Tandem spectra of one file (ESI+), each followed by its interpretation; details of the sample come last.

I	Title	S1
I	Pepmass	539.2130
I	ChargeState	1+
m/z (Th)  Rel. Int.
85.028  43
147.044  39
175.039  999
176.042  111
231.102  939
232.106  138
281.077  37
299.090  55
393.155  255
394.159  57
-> Ion C26H35O12+, likely [M+H]+ of C26H34O12; structure open. Confidence 0.96. It comes off at 170 s.
Structure candidates for C26H34O12 [M+H]+, most likely first: CC(C)=CCc1c(OC2OC(COC3OC(C)C(O)C(O)C3O)C(O)C(O)C2O)ccc2ccc(=O)oc12 (in silico) (0.18); other (0.82)
Peak formulas, by exact mass: 85.028 C4H5O2+; 175.039 C10H7O3+; 231.102 C14H15O3+; 299.090 C17H15O5+; 393.155 C20H25O8+

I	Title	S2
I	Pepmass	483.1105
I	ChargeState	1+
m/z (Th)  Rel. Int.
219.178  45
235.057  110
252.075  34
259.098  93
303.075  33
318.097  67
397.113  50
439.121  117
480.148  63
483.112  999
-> Ion C19H24NaO13+, likely [M+Na]+ of C19H24O13; structure open. This ion alone may not settle the call. Confidence 0.91. It comes off at 172 s.
Peak formulas, by exact mass: 235.057 C10H12NaO5+; 252.075 C14H13NaO3+•; 259.098 C15H15O4+; 397.113 C18H21O10+; 439.121 C18H24NaO11+; 483.112 precursor

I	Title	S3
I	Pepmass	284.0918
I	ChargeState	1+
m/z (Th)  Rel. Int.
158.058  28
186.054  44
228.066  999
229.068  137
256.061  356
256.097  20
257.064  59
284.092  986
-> Ion formula C16H14NO4+; adduct and structure open. Confidence 0.98. It comes off at 173 s.
Peak formulas, by exact mass: 186.054 C11H8NO2+; 228.066 C13H10NO3+; 256.061 C14H10NO4+; 284.092 precursor

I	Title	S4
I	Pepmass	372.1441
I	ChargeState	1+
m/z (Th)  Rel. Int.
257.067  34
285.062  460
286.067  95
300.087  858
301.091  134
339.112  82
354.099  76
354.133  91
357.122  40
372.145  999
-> Ion C20H22NO6+, likely [M+H]+ of C20H21NO6; structure open. Confidence 0.96. It comes off at 177 s.
Structure candidates for C20H21NO6 [M+H]+, most likely first: COc1c(O)c2c(c3c(=O)c4cccc(O)c4n(C)c13)OC(C)(C)C(O)C2 (0.07); COc1c2c(c(O)c3c(=O)c4cccc(O)c4n(C)c13)CC(C(C)(C)O)O2 (0.06); other (0.87)
Peak formulas, by exact mass: 285.062 C15H11NO5+•; 300.087 C16H14NO5+; 354.133 C20H20NO5+; 372.145 precursor

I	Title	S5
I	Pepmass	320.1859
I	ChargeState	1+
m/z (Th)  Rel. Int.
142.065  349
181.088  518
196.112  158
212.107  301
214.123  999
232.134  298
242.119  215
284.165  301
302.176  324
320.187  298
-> Ion C18H26NO4+, likely [M+H]+ of C18H25NO4; structure open. Confidence 0.97. It comes off at 187 s.
Peak formulas, by exact mass: 142.065 C10H8N+; 214.123 C14H16NO+; 232.134 C14H18NO2+; 284.165 C18H22NO2+; 302.176 C18H24NO3+; 320.187 precursor

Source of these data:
Sample origin: Citrus sinensis
MS platform: maXis 4G
Preparation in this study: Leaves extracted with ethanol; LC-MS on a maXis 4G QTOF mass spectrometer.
Extract: ethanol
Material: leaf
Method: maXis 4G LC-MS
Study: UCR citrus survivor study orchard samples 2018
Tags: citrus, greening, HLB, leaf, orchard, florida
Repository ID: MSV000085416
